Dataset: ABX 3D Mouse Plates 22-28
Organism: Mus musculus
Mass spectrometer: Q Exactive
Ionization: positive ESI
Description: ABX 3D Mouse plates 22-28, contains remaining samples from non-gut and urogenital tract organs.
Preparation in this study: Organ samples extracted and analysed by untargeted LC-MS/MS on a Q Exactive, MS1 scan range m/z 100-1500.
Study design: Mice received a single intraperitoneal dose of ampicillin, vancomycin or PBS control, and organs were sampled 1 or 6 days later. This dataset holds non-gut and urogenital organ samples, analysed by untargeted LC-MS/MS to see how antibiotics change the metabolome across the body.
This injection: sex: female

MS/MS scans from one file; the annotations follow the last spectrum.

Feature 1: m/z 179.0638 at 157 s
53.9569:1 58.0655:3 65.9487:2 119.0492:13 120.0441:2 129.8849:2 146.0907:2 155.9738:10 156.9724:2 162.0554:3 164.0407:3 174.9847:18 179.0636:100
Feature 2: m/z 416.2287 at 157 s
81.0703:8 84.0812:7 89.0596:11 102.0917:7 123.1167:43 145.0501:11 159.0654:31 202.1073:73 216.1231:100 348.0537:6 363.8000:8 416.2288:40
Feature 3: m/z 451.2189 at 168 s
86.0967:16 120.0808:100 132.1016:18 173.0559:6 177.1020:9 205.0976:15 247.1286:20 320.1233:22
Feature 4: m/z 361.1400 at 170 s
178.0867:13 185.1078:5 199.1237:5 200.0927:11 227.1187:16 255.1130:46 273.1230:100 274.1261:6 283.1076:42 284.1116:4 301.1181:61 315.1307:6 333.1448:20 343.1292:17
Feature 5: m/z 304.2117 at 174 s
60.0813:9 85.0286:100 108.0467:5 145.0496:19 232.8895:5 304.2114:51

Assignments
1 (179.0638): No annotation.
2 (416.2287): Likely formula C20H33NO8 ([M+H]+, ion C20H34NO8+). (p = 0.94)
3 (451.2189): Likely formula C21H30N4O7 ([M+H]+, ion C21H31N4O7+). Likely class: Polypeptides. (p = 0.99).
Structure candidates for C21H30N4O7 [M+H]+, most likely first: 0.07 CC(C)CC(NC(=O)C(CC(=O)O)NC(=O)CNC(=O)C(N)Cc1ccccc1)C(=O)O (in silico) | 0.03 CCC(C)C(NC(=O)C(CC(=O)O)NC(=O)CNC(=O)C(N)Cc1ccccc1)C(=O)O (in silico) | 0.90 other
4 (361.1400): Likely formula C18H20N2O6 ([M+H]+, ion C18H21N2O6+). (p = 0.97).
Structure candidates for C18H20N2O6 [M+H]+, most likely first: 0.09 CC1=C(CCC(=O)O)C(=Cc2[nH]c(C=O)c(C)c2CCC(=O)O)NC1=O (in silico) | 0.03 Cc1c(-c2[nH]c(C=O)c(CCC(=O)O)c2C)[nH]c(C=O)c1CCC(=O)O (in silico) | 0.03 Cc1c(C=O)[nH]c(-c2[nH]c(C=O)c(C)c2CCC(=O)O)c1CCC(=O)O (in silico) | 0.85 other
5 (304.2117): [M+H]+ of CAR 8:0;O, C15H29NO5 (rule-based lipid annotation).
